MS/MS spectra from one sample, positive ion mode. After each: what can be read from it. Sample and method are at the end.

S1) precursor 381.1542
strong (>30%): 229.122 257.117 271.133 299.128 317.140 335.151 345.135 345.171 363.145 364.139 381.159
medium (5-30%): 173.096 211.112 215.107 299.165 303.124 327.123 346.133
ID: No annotation. Observed at 4.4 min.

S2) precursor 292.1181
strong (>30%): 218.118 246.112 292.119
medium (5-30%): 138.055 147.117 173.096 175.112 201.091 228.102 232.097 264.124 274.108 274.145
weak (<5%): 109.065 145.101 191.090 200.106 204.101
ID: Composition C15H18NO5+; not identified further. Observed at 4.5 min.
Assigned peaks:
  292.119 = C15H18NO5+ (precursor)
  274.108 = C15H16NO4+ (H2O lost)
  264.124 = C14H18NO4+ (CO lost)
  246.112 = C14H16NO3+ (CH2O2 lost)
  232.097 = C13H14NO3+ (C2H4O2 lost)
  228.102 = C14H14NO2+ (CH2O2 + H2O lost)
  218.118 = C13H16NO2+ (C2H2O3 lost)
  201.091 = C13H13O2+ (C2H5NO3 lost)
  175.112 = C12H15O+
  173.096 = C12H13O+
  147.117 = C11H15+
  145.101 = C11H13+
  138.055 = C7H8NO2+
  109.065 = C7H9O+

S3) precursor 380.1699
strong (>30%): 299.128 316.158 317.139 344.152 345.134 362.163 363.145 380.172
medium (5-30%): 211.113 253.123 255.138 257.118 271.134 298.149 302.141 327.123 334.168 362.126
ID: Likely formula C19H22O7 ([M+NH4]+, ion C19H26NO7+). Observed at 4.7 min.
Assigned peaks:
  380.172 = C19H26NO7+ (precursor)
  363.145 = C19H23O7+ (NH3 lost)
  345.134 = C19H21O6+ (H2O + NH3 lost)
  327.123 = C19H19O5+ (2 H2O + NH3 lost)
  317.139 = C18H21O5+ (CH5NO2 lost)
  299.128 = C18H19O4+ (CH7NO3 lost)
  271.134 = C17H19O3+
  257.118 = C16H17O3+
  255.138 = C17H19O2+
  253.123 = C17H17O2+
  211.113 = C15H15O+

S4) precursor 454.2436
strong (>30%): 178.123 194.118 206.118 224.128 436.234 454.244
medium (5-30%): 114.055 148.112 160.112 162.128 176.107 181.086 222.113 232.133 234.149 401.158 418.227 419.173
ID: Composition C23H36NO8+; not identified further. Observed at 5.1 min.
Assigned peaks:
  454.244 = C23H36NO8+ (precursor)
  436.234 = C23H34NO7+ (H2O lost)
  234.149 = C14H20NO2+
  232.133 = C14H18NO2+
  224.128 = C12H18NO3+
  222.113 = C12H16NO3+
  206.118 = C12H16NO2+
  194.118 = C11H16NO2+
  181.086 = C10H13O3+
  178.123 = C11H16NO+
  176.107 = C11H14NO+
  162.128 = C11H16N+
  160.112 = C11H14N+
  148.112 = C10H14N+
  114.055 = C5H8NO2+

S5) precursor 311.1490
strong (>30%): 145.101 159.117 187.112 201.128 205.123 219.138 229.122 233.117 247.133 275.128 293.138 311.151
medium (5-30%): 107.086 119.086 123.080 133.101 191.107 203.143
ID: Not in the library, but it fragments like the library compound (CC1C(=O)OC2C1CCC1(C)C(=O)C(=O)C(O)C(C)C21) offset by +30.0106 = +CH2O. (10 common, 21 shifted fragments) Formula C16H22O6, [M+H]+. The scaffold is a hypothesis. Observed at 5.2 min.
Assigned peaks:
  311.151 = C16H23O6+ (precursor)
  293.138 = C16H21O5+ (H2O lost)
  275.128 = C16H19O4+ (2 H2O lost)
  247.133 = C15H19O3+ (CH2O2 + H2O lost)
  229.122 = C15H17O2+ (CH6O4 lost)
  219.138 = C14H19O2+ (C2H4O4 lost)
  205.123 = C13H17O2+
  201.128 = C14H17O+
  191.107 = C12H15O2+
  187.112 = C13H15O+
  145.101 = C11H13+
  133.101 = C10H13+
  123.080 = C8H11O+
  119.086 = C9H11+
  107.086 = C8H11+

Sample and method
Source given for the study: environmental samples
Instrument: Q Exactive
Method: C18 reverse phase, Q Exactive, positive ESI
Extract: solid phase extraction (PPL), methanol
Material: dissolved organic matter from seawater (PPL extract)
Data set: Lab ETNP 2017 and 2018
